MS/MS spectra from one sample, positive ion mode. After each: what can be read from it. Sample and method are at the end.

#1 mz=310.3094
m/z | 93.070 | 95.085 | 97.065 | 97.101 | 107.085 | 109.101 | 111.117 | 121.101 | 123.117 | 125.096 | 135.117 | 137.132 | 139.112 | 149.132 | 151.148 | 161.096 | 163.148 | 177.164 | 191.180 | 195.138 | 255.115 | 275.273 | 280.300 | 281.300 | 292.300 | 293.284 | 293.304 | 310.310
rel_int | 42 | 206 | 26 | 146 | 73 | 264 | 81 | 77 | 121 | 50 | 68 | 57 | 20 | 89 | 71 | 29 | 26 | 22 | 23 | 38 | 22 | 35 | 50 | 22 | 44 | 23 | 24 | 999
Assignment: Ion formula probably C20H40NO+. tR 25.5 min.
Peak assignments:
310.310: precursor
293.284: C20H37O+ loss of NH3
292.300: C20H38N+ loss of H2O
280.300: C19H38N+ loss of CH2O
275.273: C20H35+ loss of H2O + NH3
163.148: C12H19+ loss of C8H21NO
151.148: C11H19+ loss of C9H21NO
149.132: C11H17+ loss of C9H23NO
139.112: C9H15O+ loss of C11H25N
137.132: C10H17+ loss of C10H23NO
135.117: C10H15+ loss of C10H25NO
125.096: C8H13O+ loss of C12H27N
123.117: C9H15+ loss of C11H25NO
121.101: C9H13+ loss of C11H27NO
111.117: C8H15+ loss of C12H25NO
109.101: C8H13+
107.085: C8H11+
97.101: C7H13+
97.065: C6H9O+
95.085: C7H11+
93.070: C7H9+

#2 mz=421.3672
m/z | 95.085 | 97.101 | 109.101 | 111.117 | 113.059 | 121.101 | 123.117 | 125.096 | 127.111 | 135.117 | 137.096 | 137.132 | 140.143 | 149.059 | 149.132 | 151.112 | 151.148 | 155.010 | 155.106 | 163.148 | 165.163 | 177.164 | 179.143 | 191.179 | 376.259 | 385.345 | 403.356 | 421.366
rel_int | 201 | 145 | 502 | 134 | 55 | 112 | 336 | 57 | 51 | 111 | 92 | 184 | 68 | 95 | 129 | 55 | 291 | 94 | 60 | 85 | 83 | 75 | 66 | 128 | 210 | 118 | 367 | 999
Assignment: Composition C27H49O3+; not identified further. tR 25.5 min.
Peak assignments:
421.366: precursor
403.356: C27H47O2+ loss of H2O
385.345: C27H45O+ loss of 2 H2O
191.179: C14H23+
179.143: C12H19O+
177.164: C13H21+
165.163: C12H21+
163.148: C12H19+
155.106: C9H15O2+
151.148: C11H19+
151.112: C10H15O+
149.132: C11H17+
149.059: C9H9O2+
137.132: C10H17+
137.096: C9H13O+
135.117: C10H15+
127.111: C8H15O+
125.096: C8H13O+
123.117: C9H15+
121.101: C9H13+
113.059: C6H9O2+
111.117: C8H15+
109.101: C8H13+
97.101: C7H13+
95.085: C7H11+

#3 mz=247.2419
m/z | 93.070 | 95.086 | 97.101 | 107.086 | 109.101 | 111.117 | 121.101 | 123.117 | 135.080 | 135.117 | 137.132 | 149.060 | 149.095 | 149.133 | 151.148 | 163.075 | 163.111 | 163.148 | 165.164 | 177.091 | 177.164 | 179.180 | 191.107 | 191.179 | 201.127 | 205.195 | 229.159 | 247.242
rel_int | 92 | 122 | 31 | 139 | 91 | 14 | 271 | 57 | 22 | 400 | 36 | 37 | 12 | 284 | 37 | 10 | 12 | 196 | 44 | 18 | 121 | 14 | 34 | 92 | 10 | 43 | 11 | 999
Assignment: Composition C18H31+; not identified further. tR 25.9 min.
Peak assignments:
247.242: precursor
205.195: C15H25+ loss of C3H6
191.179: C14H23+ loss of C4H8
177.164: C13H21+ loss of C5H10
165.164: C12H21+ loss of C6H10
163.148: C12H19+ loss of C6H12
151.148: C11H19+ loss of C7H12
149.133: C11H17+ loss of C7H14
137.132: C10H17+ loss of C8H14
135.117: C10H15+ loss of C8H16
123.117: C9H15+ loss of C9H16
121.101: C9H13+ loss of C9H18
109.101: C8H13+ loss of C10H18
107.086: C8H11+ loss of C10H20
97.101: C7H13+ loss of C11H18
95.086: C7H11+ loss of C11H20
93.070: C7H9+ loss of C11H22

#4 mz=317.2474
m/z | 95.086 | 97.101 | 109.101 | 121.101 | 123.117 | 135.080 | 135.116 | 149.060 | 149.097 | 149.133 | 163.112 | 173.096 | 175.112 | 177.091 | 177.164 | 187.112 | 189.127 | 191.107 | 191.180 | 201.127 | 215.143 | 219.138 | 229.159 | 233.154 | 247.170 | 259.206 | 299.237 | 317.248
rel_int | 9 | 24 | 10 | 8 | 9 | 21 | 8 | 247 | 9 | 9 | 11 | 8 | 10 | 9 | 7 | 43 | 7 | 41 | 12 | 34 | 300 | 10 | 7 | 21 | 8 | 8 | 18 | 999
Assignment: Composition C21H33O2+; not identified further. tR 26.1 min.
Peak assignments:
317.248: precursor
299.237: C21H31O+ loss of H2O
233.154: C15H21O2+ loss of C6H12
215.143: C15H19O+ loss of C6H14O
201.127: C14H17O+ loss of C7H16O
191.180: C14H23+ loss of C7H10O2
191.107: C12H15O2+ loss of C9H18
187.112: C13H15O+ loss of C8H18O
149.060: C9H9O2+ loss of C12H24
135.080: C9H11O+ loss of C12H22O
97.101: C7H13+

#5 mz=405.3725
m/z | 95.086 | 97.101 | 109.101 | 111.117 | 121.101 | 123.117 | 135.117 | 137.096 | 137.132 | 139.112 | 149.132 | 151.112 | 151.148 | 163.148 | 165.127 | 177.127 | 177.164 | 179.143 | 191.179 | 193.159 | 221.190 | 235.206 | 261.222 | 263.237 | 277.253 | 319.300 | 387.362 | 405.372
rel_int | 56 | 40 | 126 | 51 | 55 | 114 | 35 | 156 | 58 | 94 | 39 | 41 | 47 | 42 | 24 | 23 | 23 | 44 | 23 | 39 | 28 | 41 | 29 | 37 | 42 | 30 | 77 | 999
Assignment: Ion formula probably C27H49O2+. tR 26.1 min.
Peak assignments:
405.372: precursor
387.362: C27H47O+ loss of H2O
319.300: C22H39O+ loss of C5H10O
277.253: C19H33O+ loss of C8H16O
263.237: C18H31O+ loss of C9H18O
261.222: C18H29O+ loss of C9H20O
235.206: C16H27O+ loss of C11H22O
221.190: C15H25O+ loss of C12H24O
193.159: C13H21O+
191.179: C14H23+
179.143: C12H19O+
177.164: C13H21+
177.127: C12H17O+
165.127: C11H17O+
163.148: C12H19+
151.148: C11H19+
151.112: C10H15O+
149.132: C11H17+
139.112: C9H15O+
137.132: C10H17+
137.096: C9H13O+
135.117: C10H15+
123.117: C9H15+
121.101: C9H13+
111.117: C8H15+
109.101: C8H13+
97.101: C7H13+
95.086: C7H11+

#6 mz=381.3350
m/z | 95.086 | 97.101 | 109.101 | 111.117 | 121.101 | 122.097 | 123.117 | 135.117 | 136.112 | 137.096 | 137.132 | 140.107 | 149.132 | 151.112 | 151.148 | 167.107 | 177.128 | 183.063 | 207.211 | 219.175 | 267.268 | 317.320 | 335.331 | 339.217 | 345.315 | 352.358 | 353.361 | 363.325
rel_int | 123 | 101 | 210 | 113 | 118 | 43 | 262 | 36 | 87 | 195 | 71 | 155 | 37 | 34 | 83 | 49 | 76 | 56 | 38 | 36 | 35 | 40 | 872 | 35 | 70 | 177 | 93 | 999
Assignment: Composition C24H45O3+; not identified further. tR 26.7 min.
Peak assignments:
363.325: C24H43O2+ loss of H2O
345.315: C24H41O+ loss of 2 H2O
335.331: C23H43O+ loss of CH2O2
317.320: C23H41+ loss of CH2O2 + H2O
177.128: C12H17O+
167.107: C10H15O2+
151.148: C11H19+
137.132: C10H17+
137.096: C9H13O+
123.117: C9H15+
121.101: C9H13+
111.117: C8H15+
109.101: C8H13+
97.101: C7H13+
95.086: C7H11+

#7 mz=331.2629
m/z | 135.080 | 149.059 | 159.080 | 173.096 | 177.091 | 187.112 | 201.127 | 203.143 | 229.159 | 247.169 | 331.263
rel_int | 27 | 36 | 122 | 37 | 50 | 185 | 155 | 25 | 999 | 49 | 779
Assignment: Composition C22H35O2+; not identified further. tR 27.8 min.
Peak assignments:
331.263: precursor
247.169: C16H23O2+ loss of C6H12
229.159: C16H21O+ loss of C6H14O
201.127: C14H17O+ loss of C8H18O
187.112: C13H15O+ loss of C9H20O
177.091: C11H13O2+ loss of C11H22
159.080: C11H11O+ loss of C11H24O

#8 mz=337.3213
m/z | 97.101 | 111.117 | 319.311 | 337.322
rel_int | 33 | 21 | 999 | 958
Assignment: Ion C21H41N2O+, likely [M+H]+ of C21H40N2O; structure open. tR 28.2 min.
Peak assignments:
337.322: precursor
319.311: C21H39N2+ loss of H2O
Ranked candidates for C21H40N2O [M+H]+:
18-(4,5-dihydro-1H-imidazol-2-yl)octadec-17-en-2-ol, CC(O)CCCCCCCCCCCCCCC=CC1=NCCN1 12%
18-(4,5-dihydro-1H-imidazol-2-yl)octadec-16-en-2-ol, CC(O)CCCCCCCCCCCCCC=CCC1=NCCN1 3%
not listed 85%

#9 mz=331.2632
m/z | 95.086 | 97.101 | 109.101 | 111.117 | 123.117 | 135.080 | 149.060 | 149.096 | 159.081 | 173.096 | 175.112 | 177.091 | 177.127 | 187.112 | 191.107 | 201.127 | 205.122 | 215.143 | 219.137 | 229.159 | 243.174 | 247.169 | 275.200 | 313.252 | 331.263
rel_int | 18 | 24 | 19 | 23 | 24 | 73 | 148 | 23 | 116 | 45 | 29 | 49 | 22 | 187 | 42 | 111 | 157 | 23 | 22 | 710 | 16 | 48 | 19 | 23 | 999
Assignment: Composition C22H35O2+; not identified further. tR 29.3 min.
Peak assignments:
331.263: precursor
247.169: C16H23O2+ loss of C6H12
229.159: C16H21O+ loss of C6H14O
205.122: C13H17O2+ loss of C9H18
201.127: C14H17O+ loss of C8H18O
191.107: C12H15O2+ loss of C10H20
187.112: C13H15O+ loss of C9H20O
177.091: C11H13O2+ loss of C11H22
175.112: C12H15O+ loss of C10H20O
173.096: C12H13O+ loss of C10H22O
159.081: C11H11O+ loss of C11H24O
149.060: C9H9O2+ loss of C13H26
135.080: C9H11O+ loss of C13H24O

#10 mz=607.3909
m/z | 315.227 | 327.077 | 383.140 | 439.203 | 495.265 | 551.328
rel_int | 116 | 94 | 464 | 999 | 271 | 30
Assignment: Ion C38H56O4P+, likely [M+H]+ of C38H55O4P; structure open. tR 29.8 min.
Peak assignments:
495.265: C30H40O4P+ loss of C8H16
439.203: C26H32O4P+ loss of C12H24
383.140: C22H24O4P+
327.077: C18H16O4P+
Ranked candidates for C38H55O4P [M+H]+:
CC(C)(C)c1ccc(OP(=O)(Oc2ccc(C(C)(C)C)cc2C(C)(C)C)Oc2ccc(C(C)(C)C)cc2C(C)(C)C)cc1 (in silico) 16%
(2-tert-butylphenyl) bis(2,4-ditert-butylphenyl) phosphate, CC(C)(C)c1ccc(OP(=O)(Oc2ccccc2C(C)(C)C)Oc2ccc(C(C)(C)C)cc2C(C)(C)C)c(C(C)(C)C)c1 5%
not listed 79%

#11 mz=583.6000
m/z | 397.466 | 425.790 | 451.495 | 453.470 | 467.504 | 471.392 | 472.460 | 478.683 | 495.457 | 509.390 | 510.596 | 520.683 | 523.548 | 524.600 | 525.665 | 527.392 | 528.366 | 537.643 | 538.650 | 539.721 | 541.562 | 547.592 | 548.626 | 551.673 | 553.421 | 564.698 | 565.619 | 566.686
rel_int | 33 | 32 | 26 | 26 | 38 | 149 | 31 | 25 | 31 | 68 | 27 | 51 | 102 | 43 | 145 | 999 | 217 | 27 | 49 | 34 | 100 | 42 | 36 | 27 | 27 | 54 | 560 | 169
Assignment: Unknown. tR 32.2 min.

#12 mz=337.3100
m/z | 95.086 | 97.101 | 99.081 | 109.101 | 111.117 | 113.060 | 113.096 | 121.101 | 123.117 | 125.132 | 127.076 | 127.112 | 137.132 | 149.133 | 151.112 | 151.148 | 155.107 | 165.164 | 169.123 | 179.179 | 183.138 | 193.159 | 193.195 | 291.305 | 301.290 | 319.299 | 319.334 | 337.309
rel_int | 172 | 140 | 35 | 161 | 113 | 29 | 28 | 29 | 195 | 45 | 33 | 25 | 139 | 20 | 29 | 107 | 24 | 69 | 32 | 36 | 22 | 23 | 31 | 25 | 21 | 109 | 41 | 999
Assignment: Composition C22H41O2+; not identified further. tR 32.8 min.
Peak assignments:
337.309: precursor
319.299: C22H39O+ loss of H2O
301.290: C22H37+ loss of 2 H2O
291.305: C21H39+ loss of CH2O2
193.195: C14H25+ loss of C8H16O2
193.159: C13H21O+ loss of C9H20O
183.138: C11H19O2+ loss of C11H22
179.179: C13H23+ loss of C9H18O2
169.123: C10H17O2+ loss of C12H24
165.164: C12H21+ loss of C10H20O2
155.107: C9H15O2+ loss of C13H26
151.148: C11H19+ loss of C11H22O2
151.112: C10H15O+ loss of C12H26O
149.133: C11H17+ loss of C11H24O2
137.132: C10H17+
127.112: C8H15O+
127.076: C7H11O2+
125.132: C9H17+
123.117: C9H15+
121.101: C9H13+
113.096: C7H13O+
113.060: C6H9O2+
111.117: C8H15+
109.101: C8H13+
99.081: C6H11O+
97.101: C7H13+
95.086: C7H11+

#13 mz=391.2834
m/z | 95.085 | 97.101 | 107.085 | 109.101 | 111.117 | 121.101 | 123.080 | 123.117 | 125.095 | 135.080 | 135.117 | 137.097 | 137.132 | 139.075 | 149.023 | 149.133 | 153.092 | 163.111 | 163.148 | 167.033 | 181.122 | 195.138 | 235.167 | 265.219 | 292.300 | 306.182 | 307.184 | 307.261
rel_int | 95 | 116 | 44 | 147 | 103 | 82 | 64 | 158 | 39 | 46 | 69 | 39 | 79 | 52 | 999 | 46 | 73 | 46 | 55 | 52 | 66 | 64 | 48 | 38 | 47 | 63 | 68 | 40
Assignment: Ion C24H39O4+, likely [M+H]+ of C24H38O4; structure open. Class: Benzene and substituted derivatives. tR 33.4 min.
Peak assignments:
195.138: C12H19O2+ loss of C12H20O2
181.122: C11H17O2+
167.033: C8H7O4+
163.148: C12H19+
163.111: C11H15O+
153.092: C9H13O2+
149.133: C11H17+
149.023: C8H5O3+
139.075: C8H11O2+
137.132: C10H17+
135.117: C10H15+
135.080: C9H11O+
123.117: C9H15+
123.080: C8H11O+
121.101: C9H13+
111.117: C8H15+
109.101: C8H13+
107.085: C8H11+
97.101: C7H13+
95.085: C7H11+
Ranked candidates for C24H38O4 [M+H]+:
Diisooctyl phthalate, CC(C)CCCCCOC(=O)c1ccccc1C(=O)OCCCCCC(C)C 5%
Dioctyl Phthalate, CCCCCCCCOC(=O)c1ccccc1C(=O)OCCCCCCCC 5%
bis(ethylhexyl)phthalate, CCCCCC(CC)OC(=O)c1ccccc1C(=O)OC(CC)CCCCC 3%
2-(14-methylpentadecoxycarbonyl)benzoic acid, CC(C)CCCCCCCCCCCCCOC(=O)c1ccccc1C(=O)O 3%
not listed 84%

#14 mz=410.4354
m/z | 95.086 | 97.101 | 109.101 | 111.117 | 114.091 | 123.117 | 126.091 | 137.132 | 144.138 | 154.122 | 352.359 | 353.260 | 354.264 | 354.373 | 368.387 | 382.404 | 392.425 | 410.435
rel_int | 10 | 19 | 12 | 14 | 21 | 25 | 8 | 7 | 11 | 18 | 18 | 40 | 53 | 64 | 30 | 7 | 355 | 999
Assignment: Ion C27H56NO+, likely [M+H]+ of C27H55NO; structure open. tR 34.2 min.
Peak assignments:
410.435: precursor
392.425: C27H54N+ loss of H2O
368.387: C24H50NO+ loss of C3H6
354.373: C23H48NO+ loss of C4H8
352.359: C23H46NO+ loss of C4H10
123.117: C9H15+
114.091: C6H12NO+
111.117: C8H15+
97.101: C7H13+

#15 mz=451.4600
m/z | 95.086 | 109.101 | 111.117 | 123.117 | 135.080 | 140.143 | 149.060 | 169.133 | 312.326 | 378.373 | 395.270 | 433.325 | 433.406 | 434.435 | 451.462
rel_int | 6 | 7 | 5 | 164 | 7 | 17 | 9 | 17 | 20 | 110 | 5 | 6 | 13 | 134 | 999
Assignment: Ion C29H59N2O+, likely [M+H]+ of C29H58N2O; structure open. tR 34.3 min.
Peak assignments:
451.462: precursor
434.435: C29H56NO+ loss of NH3
378.373: C25H48NO+ loss of C4H11N
312.326: C20H42NO+ loss of C9H17N
169.133: C9H17N2O+
140.143: C9H18N+
135.080: C9H11O+
123.117: C9H15+
109.101: C8H13+
Ranked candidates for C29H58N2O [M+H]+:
CCCCCCCCCCCCCCCCCCCC(=O)NC1CC(C)(C)NC(C)(C)C1 (in silico) 19%
not listed 81%

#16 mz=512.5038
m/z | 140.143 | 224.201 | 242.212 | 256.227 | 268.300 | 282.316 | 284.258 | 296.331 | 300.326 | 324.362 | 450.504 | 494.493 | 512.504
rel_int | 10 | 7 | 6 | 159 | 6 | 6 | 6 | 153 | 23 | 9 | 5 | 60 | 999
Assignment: Ion C32H66NO3+, likely [M+H]+ of C32H65NO3; structure open. tR 40.1 min.
Peak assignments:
512.504: precursor
494.493: C32H64NO2+ loss of H2O
324.362: C22H46N+ loss of C10H20O3
300.326: C19H42NO+
296.331: C20H42N+
256.227: C15H30NO2+
224.201: C14H26NO+
140.143: C9H18N+

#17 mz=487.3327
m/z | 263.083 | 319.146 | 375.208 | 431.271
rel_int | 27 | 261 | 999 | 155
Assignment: Ion C30H48O3P+, likely [M+H]+ of C30H47O3P; structure open. Class: Benzene and substituted derivatives. tR 42.2 min.
Peak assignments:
431.271: C26H40O3P+ loss of C4H8
375.208: C22H32O3P+ loss of C8H16
319.146: C18H24O3P+ loss of C12H24
Ranked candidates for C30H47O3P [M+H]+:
CCP(=O)(Oc1ccc(C(C)(C)C)cc1C(C)(C)C)Oc1ccc(C(C)(C)C)cc1C(C)(C)C (in silico) 8%
bis(2,4-ditert-butyl-6-methylphenyl) hydrogen phosphite, Cc1cc(C(C)(C)C)cc(C(C)(C)C)c1OP(O)Oc1c(C)cc(C(C)(C)C)cc1C(C)(C)C 6%
bis(2,4-ditert-butylphenyl) ethyl phosphite, CCOP(Oc1ccc(C(C)(C)C)cc1C(C)(C)C)Oc1ccc(C(C)(C)C)cc1C(C)(C)C 4%
bis(2,6-ditert-butyl-4-methylphenyl) hydrogen phosphite, Cc1cc(C(C)(C)C)c(OP(O)Oc2c(C(C)(C)C)cc(C)cc2C(C)(C)C)c(C(C)(C)C)c1 4%
not listed 78%

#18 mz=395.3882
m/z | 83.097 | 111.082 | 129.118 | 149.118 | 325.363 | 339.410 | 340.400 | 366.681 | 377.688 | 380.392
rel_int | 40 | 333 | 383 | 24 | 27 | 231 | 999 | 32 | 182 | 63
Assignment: No annotation. tR 43.8 min.

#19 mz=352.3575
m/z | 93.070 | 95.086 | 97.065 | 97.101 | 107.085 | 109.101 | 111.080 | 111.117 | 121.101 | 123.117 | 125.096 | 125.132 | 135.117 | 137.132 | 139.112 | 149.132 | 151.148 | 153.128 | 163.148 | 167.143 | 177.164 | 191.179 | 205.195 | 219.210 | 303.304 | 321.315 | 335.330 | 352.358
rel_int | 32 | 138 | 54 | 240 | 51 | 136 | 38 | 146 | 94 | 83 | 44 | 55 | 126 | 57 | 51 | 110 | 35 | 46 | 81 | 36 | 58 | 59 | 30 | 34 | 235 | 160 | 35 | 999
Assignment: Composition C23H46NO+; not identified further. tR 44.0 min.
Peak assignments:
352.358: precursor
335.330: C23H43O+ loss of NH3
321.315: C22H41O+ loss of CH5N
303.304: C22H39+ loss of CH7NO
191.179: C14H23+ loss of C9H23NO
177.164: C13H21+ loss of C10H25NO
167.143: C11H19O+ loss of C12H27N
163.148: C12H19+ loss of C11H27NO
153.128: C10H17O+ loss of C13H29N
151.148: C11H19+
149.132: C11H17+
139.112: C9H15O+
137.132: C10H17+
135.117: C10H15+
125.132: C9H17+
125.096: C8H13O+
123.117: C9H15+
121.101: C9H13+
111.117: C8H15+
111.080: C7H11O+
109.101: C8H13+
107.085: C8H11+
97.101: C7H13+
97.065: C6H9O+
95.086: C7H11+
93.070: C7H9+

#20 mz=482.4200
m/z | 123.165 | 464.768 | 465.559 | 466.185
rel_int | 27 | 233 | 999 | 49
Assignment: Unassigned. tR 46.5 min.

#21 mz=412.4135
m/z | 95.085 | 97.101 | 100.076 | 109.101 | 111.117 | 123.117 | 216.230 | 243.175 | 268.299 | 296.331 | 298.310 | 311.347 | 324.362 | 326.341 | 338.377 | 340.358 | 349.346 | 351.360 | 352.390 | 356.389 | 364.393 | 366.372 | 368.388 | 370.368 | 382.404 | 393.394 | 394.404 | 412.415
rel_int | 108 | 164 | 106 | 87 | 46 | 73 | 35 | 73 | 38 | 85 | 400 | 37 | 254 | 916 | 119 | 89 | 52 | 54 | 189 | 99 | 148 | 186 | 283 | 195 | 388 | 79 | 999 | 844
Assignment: Ion C26H54NO2+, likely [M+H]+ of C26H53NO2; structure open. tR 47.0 min.
Peak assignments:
412.415: precursor
394.404: C26H52NO+ loss of H2O
382.404: C25H52NO+ loss of CH2O
370.368: C23H48NO2+ loss of C3H6
368.388: C24H50NO+ loss of C2H4O
366.372: C24H48NO+ loss of C2H6O
364.393: C25H50N+ loss of CH4O2
356.389: C23H50NO+ loss of C3H4O
351.360: C24H47O+ loss of C2H7NO
349.346: C24H45O+ loss of C2H9NO
340.358: C22H46NO+ loss of C4H8O
338.377: C23H48N+ loss of C3H6O2
326.341: C21H44NO+ loss of C5H10O
324.362: C22H46N+ loss of C4H8O2
298.310: C19H40NO+ loss of C7H14O
296.331: C20H42N+ loss of C6H12O2
123.117: C9H15+
111.117: C8H15+
109.101: C8H13+
100.076: C5H10NO+
97.101: C7H13+
95.085: C7H11+

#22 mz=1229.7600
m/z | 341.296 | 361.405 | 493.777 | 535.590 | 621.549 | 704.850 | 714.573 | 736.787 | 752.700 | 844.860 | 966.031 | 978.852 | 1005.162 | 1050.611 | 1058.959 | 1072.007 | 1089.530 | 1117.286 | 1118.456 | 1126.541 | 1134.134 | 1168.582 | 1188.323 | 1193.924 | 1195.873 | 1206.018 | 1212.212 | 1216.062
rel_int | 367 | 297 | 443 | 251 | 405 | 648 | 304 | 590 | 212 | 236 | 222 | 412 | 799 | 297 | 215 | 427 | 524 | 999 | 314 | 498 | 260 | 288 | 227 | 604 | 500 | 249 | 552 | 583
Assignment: Unknown. tR 48.8 min.

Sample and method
Organism: Homo sapiens
MS platform: LTQ Orbitrap Velos
Run details: material: primary human airway epithelial cells; time: 24 h; treatment: mock infection; method: lipidomics LC-MS/MS positive mode, HSS T3 column, LTQ Orbitrap Velos
Project: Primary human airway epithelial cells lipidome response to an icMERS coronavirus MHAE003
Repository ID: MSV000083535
